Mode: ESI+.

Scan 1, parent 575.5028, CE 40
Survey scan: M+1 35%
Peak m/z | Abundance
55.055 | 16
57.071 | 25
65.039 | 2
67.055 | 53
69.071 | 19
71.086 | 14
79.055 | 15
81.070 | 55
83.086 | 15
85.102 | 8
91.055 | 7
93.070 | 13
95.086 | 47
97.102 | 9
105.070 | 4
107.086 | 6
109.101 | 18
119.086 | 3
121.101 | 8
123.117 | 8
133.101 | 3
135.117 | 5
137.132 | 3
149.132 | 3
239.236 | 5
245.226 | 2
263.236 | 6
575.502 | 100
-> The ion is C37H67O4+. Likely class: Glycerolipids. Estimated probability 1.00. Elutes at 965 s.
Peak formulas, by exact mass: 575.502 C37H67O4+ precursor; 263.236 C18H31O+; 239.236 C16H31O+; 149.132 C11H17+; 137.132 C10H17+; 135.117 C10H15+; 133.101 C10H13+; 123.117 C9H15+; 121.101 C9H13+; 119.086 C9H11+; 109.101 C8H13+; 107.086 C8H11+; 105.070 C8H9+; 97.102 C7H13+; 95.086 C7H11+; 93.070 C7H9+; 91.055 C7H7+; 85.102 C6H13+; 83.086 C6H11+; 81.070 C6H9+; 79.055 C6H7+; 71.086 C5H11+; 69.071 C5H9+; 67.055 C5H7+; 65.039 C5H5+; 57.071 C4H9+; 55.055 C4H7+

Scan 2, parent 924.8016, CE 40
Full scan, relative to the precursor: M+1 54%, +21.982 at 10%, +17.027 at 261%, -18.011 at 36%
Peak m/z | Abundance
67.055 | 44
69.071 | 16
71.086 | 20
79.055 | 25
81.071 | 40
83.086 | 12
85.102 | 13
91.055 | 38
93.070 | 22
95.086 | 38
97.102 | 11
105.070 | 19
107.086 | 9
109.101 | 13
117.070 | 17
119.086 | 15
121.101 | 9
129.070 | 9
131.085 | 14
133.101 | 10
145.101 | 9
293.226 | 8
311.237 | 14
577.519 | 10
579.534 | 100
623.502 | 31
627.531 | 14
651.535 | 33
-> Level 3: TG 56:6 | C59H102O6 | [M+NH4]+. Elutes at 976 s.
Peak formulas, by exact mass: 651.535 C43H71O4+; 623.502 C41H67O4+; 579.534 C37H71O4+; 577.519 C37H69O4+; 311.237 C22H31O+; 293.226 C22H29+; 145.101 C11H13+; 133.101 C10H13+; 131.085 C10H11+; 129.070 C10H9+; 121.101 C9H13+; 119.086 C9H11+; 117.070 C9H9+; 109.101 C8H13+; 107.086 C8H11+; 105.070 C8H9+; 97.102 C7H13+; 95.086 C7H11+; 93.070 C7H9+; 91.055 C7H7+; 85.102 C6H13+; 83.086 C6H11+; 81.071 C6H9+; 79.055 C6H7+; 71.086 C5H11+; 69.071 C5H9+; 67.055 C5H7+

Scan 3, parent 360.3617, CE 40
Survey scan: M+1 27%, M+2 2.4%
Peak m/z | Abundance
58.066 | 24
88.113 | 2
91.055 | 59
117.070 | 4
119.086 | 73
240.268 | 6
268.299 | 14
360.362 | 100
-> Ion C25H46N+, likely [M]+ of C25H46N; structure open. Likely class: Benzene and substituted derivatives. Estimated probability 0.97. Elutes at 978 s.
Peak formulas, by exact mass: 360.362 C25H46N+ precursor; 268.299 C18H38N+ (C7H8 lost); 240.268 C16H34N+; 119.086 C9H11+; 117.070 C9H9+; 91.055 C7H7+; 58.066 C3H8N+
Structure candidates for C25H46N [M]+, most likely first: (4-ethylphenyl)methyl-dimethyl-tetradecylazanium, CCCCCCCCCCCCCC[N+](C)(C)Cc1ccc(CC)cc1 0.49; Cetalkonium, CCCCCCCCCCCCCCCC[N+](C)(C)Cc1ccccc1 0.13; none of these 0.38

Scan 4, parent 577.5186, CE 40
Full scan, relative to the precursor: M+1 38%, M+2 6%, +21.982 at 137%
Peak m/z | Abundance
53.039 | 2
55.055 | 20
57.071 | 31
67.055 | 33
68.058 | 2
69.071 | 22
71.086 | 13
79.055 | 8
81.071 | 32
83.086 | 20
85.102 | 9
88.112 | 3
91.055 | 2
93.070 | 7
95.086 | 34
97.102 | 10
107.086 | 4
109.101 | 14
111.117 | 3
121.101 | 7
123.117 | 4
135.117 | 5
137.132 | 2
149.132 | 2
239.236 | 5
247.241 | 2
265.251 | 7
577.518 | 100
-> The ion is C37H69O4+. Likely class: Glycerolipids. Estimated probability 1.00. Elutes at 944 s.
Peak formulas, by exact mass: 577.518 C37H69O4+ precursor; 239.236 C16H31O+; 149.132 C11H17+; 137.132 C10H17+; 135.117 C10H15+; 123.117 C9H15+; 121.101 C9H13+; 111.117 C8H15+; 109.101 C8H13+; 107.086 C8H11+; 97.102 C7H13+; 95.086 C7H11+; 93.070 C7H9+; 91.055 C7H7+; 85.102 C6H13+; 83.086 C6H11+; 81.071 C6H9+; 79.055 C6H7+; 71.086 C5H11+; 69.071 C5H9+; 67.055 C5H7+; 57.071 C4H9+; 55.055 C4H7+; 53.039 C4H5+

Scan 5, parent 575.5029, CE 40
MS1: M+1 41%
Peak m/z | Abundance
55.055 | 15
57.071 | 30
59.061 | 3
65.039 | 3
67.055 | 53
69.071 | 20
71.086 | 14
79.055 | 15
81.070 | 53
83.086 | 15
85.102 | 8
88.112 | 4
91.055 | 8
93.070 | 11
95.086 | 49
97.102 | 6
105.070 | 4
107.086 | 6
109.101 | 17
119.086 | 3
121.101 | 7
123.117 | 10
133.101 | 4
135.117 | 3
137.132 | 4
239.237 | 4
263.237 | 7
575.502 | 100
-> The ion is C37H67O4+. Likely class: Glycerolipids. Estimated probability 1.00. Elutes at 945 s.
Peak formulas, by exact mass: 575.502 C37H67O4+ precursor; 263.237 C18H31O+; 239.237 C16H31O+; 137.132 C10H17+; 135.117 C10H15+; 133.101 C10H13+; 123.117 C9H15+; 121.101 C9H13+; 119.086 C9H11+; 109.101 C8H13+; 107.086 C8H11+; 105.070 C8H9+; 97.102 C7H13+; 95.086 C7H11+; 93.070 C7H9+; 91.055 C7H7+; 85.102 C6H13+; 83.086 C6H11+; 81.070 C6H9+; 79.055 C6H7+; 71.086 C5H11+; 69.071 C5H9+; 67.055 C5H7+; 65.039 C5H5+; 57.071 C4H9+; 55.055 C4H7+

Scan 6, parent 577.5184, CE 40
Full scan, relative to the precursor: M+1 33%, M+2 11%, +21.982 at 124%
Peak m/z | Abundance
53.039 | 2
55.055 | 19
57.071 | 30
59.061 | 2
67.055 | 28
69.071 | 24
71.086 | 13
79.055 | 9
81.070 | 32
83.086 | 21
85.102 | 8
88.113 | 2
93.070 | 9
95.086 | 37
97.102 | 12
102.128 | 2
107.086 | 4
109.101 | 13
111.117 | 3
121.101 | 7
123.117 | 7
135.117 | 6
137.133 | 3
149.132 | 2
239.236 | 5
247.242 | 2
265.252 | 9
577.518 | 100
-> The ion is C37H69O4+. Likely class: Glycerolipids. Estimated probability 1.00. Elutes at 963 s.
Peak formulas, by exact mass: 577.518 C37H69O4+ precursor; 265.252 C18H33O+; 247.242 C18H31+; 239.236 C16H31O+; 149.132 C11H17+; 137.133 C10H17+; 135.117 C10H15+; 123.117 C9H15+; 121.101 C9H13+; 111.117 C8H15+; 109.101 C8H13+; 107.086 C8H11+; 97.102 C7H13+; 95.086 C7H11+; 93.070 C7H9+; 85.102 C6H13+; 83.086 C6H11+; 81.070 C6H9+; 79.055 C6H7+; 71.086 C5H11+; 69.071 C5H9+; 67.055 C5H7+; 57.071 C4H9+; 55.055 C4H7+; 53.039 C4H5+

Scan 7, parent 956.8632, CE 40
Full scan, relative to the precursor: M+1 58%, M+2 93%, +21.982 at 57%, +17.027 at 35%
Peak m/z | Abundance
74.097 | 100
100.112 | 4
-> The ion is C61H114NO6+. Likely class: Glycerolipids. Estimated probability 0.95. Elutes at 967 s.

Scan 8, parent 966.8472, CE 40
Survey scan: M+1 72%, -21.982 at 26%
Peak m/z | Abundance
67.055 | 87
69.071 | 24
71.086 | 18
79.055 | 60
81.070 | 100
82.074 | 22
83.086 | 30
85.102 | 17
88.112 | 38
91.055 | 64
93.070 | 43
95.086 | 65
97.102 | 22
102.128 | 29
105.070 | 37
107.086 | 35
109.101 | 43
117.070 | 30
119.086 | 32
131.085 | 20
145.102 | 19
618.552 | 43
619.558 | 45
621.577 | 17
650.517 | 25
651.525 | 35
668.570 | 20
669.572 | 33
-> The ion is C62H112NO6+. Likely class: Glycerolipids. Estimated probability 0.97. Elutes at 972 s.
Peak formulas, by exact mass: 669.572 C43H75NO4+•; 651.525 C42H69NO4+•; 619.558 C39H73NO4+•; 145.102 C11H13+; 131.085 C10H11+; 119.086 C9H11+; 117.070 C9H9+; 109.101 C8H13+; 107.086 C8H11+; 105.070 C8H9+; 97.102 C7H13+; 95.086 C7H11+; 93.070 C7H9+; 91.055 C7H7+; 85.102 C6H13+; 83.086 C6H11+; 81.070 C6H9+; 79.055 C6H7+; 71.086 C5H11+; 69.071 C5H9+; 67.055 C5H7+

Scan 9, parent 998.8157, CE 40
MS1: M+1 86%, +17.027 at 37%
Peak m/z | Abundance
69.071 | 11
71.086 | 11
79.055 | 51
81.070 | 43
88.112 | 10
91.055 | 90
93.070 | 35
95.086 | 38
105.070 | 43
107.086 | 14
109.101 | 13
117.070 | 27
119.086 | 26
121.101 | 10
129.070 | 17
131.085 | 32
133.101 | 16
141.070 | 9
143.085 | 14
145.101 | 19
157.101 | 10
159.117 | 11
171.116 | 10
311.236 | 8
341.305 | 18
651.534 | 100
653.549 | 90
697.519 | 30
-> Level 3: TG 62:11 | C65H104O6 | [M+NH4]+. Elutes at 957 s.
Peak formulas, by exact mass: 697.519 C47H69O4+; 653.549 C43H73O4+; 651.534 C43H71O4+; 341.305 C21H41O3+; 171.116 C13H15+; 159.117 C12H15+; 157.101 C12H13+; 145.101 C11H13+; 143.085 C11H11+; 141.070 C11H9+; 133.101 C10H13+; 131.085 C10H11+; 129.070 C10H9+; 121.101 C9H13+; 119.086 C9H11+; 117.070 C9H9+; 109.101 C8H13+; 107.086 C8H11+; 105.070 C8H9+; 95.086 C7H11+; 93.070 C7H9+; 91.055 C7H7+; 88.112 C5H14N+; 81.070 C6H9+; 79.055 C6H7+; 71.086 C5H11+; 69.071 C5H9+

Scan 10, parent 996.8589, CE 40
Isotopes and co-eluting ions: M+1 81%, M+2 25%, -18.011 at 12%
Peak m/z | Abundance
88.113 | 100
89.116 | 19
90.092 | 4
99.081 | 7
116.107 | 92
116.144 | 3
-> No confident match or formula. Elutes at 953 s.

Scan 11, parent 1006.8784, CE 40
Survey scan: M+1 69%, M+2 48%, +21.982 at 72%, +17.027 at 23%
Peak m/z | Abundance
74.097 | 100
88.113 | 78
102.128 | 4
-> The ion is C65H116NO6+. Likely class: Glycerolipids. Estimated probability 0.99. Elutes at 962 s.

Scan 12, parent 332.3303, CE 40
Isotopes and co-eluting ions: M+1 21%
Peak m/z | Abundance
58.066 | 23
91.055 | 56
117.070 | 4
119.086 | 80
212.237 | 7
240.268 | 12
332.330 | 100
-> Best ion formula, uncertain: C23H42N+. Estimated probability 0.79. Elutes at 968 s.
Peak formulas, by exact mass: 332.330 C23H42N+ precursor; 240.268 C16H34N+ (C7H8 lost); 212.237 C14H30N+; 119.086 C9H11+; 117.070 C9H9+; 91.055 C7H7+; 58.066 C3H8N+

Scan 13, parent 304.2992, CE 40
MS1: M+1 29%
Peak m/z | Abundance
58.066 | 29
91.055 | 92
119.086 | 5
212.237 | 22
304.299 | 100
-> Benzododecinium, CCCCCCCCCCCC[N+](C)(C)Cc1ccccc1 or a close isomer (C21H38N, [M]+). Likely class: Benzene and substituted derivatives. Estimated probability 0.97. Elutes at 959 s.
Peak formulas, by exact mass: 304.299 C21H38N+ precursor; 212.237 C14H30N+ (C7H8 lost); 119.086 C9H11+; 91.055 C7H7+; 58.066 C3H8N+
Structure candidates for C21H38N [M]+, most likely first: Benzododecinium, CCCCCCCCCCCC[N+](C)(C)Cc1ccccc1 0.97; none of these 0.03

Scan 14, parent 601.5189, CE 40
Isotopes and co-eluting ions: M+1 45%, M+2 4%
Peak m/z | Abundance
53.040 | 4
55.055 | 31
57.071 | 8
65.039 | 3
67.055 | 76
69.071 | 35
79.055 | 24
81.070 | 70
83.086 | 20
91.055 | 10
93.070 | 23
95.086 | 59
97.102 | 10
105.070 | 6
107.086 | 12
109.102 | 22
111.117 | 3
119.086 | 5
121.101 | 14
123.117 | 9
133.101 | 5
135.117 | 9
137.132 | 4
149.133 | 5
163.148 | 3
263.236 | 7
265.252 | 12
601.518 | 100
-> The ion is C39H69O4+. Likely class: Glycerolipids. Estimated probability 0.99. Elutes at 944 s.
Peak formulas, by exact mass: 601.518 C39H69O4+ precursor; 265.252 C18H33O+; 263.236 C18H31O+; 149.133 C11H17+; 137.132 C10H17+; 135.117 C10H15+; 133.101 C10H13+; 123.117 C9H15+; 121.101 C9H13+; 119.086 C9H11+; 111.117 C8H15+; 109.102 C8H13+; 107.086 C8H11+; 105.070 C8H9+; 97.102 C7H13+; 95.086 C7H11+; 93.070 C7H9+; 91.055 C7H7+; 83.086 C6H11+; 81.070 C6H9+; 79.055 C6H7+; 69.071 C5H9+; 67.055 C5H7+; 65.039 C5H5+; 57.071 C4H9+; 55.055 C4H7+; 53.040 C4H5+

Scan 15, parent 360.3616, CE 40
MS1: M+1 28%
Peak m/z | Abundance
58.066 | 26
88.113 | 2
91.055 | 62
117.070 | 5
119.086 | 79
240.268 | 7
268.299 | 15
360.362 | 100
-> The ion is C25H46N+. Likely class: Benzene and substituted derivatives. Estimated probability 1.00. Elutes at 945 s.
Peak formulas, by exact mass: 360.362 C25H46N+ precursor; 268.299 C18H38N+ (C7H8 lost); 240.268 C16H34N+; 119.086 C9H11+; 117.070 C9H9+; 91.055 C7H7+; 58.066 C3H8N+

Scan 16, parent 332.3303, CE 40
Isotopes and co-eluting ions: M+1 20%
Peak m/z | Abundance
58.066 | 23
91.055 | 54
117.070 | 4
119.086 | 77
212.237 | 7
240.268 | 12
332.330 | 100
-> Best ion formula, uncertain: C23H42N+. Estimated probability 0.79. Elutes at 952 s.
Peak formulas, by exact mass: 332.330 C23H42N+ precursor; 240.268 C16H34N+ (C7H8 lost); 212.237 C14H30N+; 119.086 C9H11+; 117.070 C9H9+; 91.055 C7H7+; 58.066 C3H8N+

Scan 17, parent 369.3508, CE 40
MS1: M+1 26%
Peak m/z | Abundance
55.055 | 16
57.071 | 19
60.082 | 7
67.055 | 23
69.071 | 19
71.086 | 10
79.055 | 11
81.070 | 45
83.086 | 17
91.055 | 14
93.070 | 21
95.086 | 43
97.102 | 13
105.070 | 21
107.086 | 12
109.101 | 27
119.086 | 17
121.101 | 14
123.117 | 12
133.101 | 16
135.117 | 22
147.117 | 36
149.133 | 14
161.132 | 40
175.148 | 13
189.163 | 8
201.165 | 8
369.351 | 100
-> The ion is C27H45+. Likely class: Steroids and steroid derivatives. Estimated probability 1.00. Elutes at 964 s.
Peak formulas, by exact mass: 369.351 C27H45+ precursor; 201.165 C15H21+; 189.163 C14H21+; 175.148 C13H19+; 161.132 C12H17+; 149.133 C11H17+; 147.117 C11H15+; 135.117 C10H15+; 133.101 C10H13+; 123.117 C9H15+; 121.101 C9H13+; 119.086 C9H11+; 109.101 C8H13+; 107.086 C8H11+; 105.070 C8H9+; 97.102 C7H13+; 95.086 C7H11+; 93.070 C7H9+; 91.055 C7H7+; 83.086 C6H11+; 81.070 C6H9+; 79.055 C6H7+; 71.086 C5H11+; 69.071 C5H9+; 67.055 C5H7+; 57.071 C4H9+; 55.055 C4H7+

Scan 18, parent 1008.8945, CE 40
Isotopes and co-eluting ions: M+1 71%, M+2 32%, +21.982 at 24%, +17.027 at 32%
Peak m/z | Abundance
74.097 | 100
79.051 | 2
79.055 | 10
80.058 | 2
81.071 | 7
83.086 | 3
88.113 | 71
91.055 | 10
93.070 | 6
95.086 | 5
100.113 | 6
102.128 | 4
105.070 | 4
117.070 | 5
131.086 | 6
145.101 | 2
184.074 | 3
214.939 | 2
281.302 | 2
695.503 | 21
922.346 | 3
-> The ion is C65H118NO6+. Likely class: Glycerolipids. Estimated probability 0.91. Elutes at 979 s.
Peak formulas, by exact mass: 131.086 C10H11+; 117.070 C9H9+; 95.086 C7H11+; 93.070 C7H9+; 91.055 C7H7+; 81.071 C6H9+; 79.055 C6H7+

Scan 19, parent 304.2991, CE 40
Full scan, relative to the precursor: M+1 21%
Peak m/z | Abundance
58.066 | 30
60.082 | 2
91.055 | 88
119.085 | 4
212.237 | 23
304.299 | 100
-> Benzododecinium, CCCCCCCCCCCC[N+](C)(C)Cc1ccccc1 or a close isomer (C21H38N, [M]+). Likely class: Benzene and substituted derivatives. Estimated probability 0.97. Elutes at 940 s.
Peak formulas, by exact mass: 304.299 C21H38N+ precursor; 212.237 C14H30N+ (C7H8 lost); 119.085 C9H11+; 91.055 C7H7+; 58.066 C3H8N+
Structure candidates for C21H38N [M]+, most likely first: Benzododecinium, CCCCCCCCCCCC[N+](C)(C)Cc1ccccc1 0.97; none of these 0.03

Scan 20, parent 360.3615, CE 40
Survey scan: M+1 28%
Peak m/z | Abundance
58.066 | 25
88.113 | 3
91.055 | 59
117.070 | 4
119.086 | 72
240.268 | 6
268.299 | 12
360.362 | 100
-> The ion is C25H46N+. Likely class: Benzene and substituted derivatives. Estimated probability 1.00. Elutes at 962 s.
Peak formulas, by exact mass: 360.362 C25H46N+ precursor; 268.299 C18H38N+ (C7H8 lost); 240.268 C16H34N+; 119.086 C9H11+; 117.070 C9H9+; 91.055 C7H7+; 88.113 C5H14N+; 58.066 C3H8N+

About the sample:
Organism: Mus musculus
Acquired on: Thermo Q Exactive Plus Orbitrap
Sample metadata: material: heart; method: positive ion mode, reversed phase C18; time: 2 weeks post-surgery; genotype: Fgf21 floxed control (wild type); treatment: sham surgery (control)
Dataset: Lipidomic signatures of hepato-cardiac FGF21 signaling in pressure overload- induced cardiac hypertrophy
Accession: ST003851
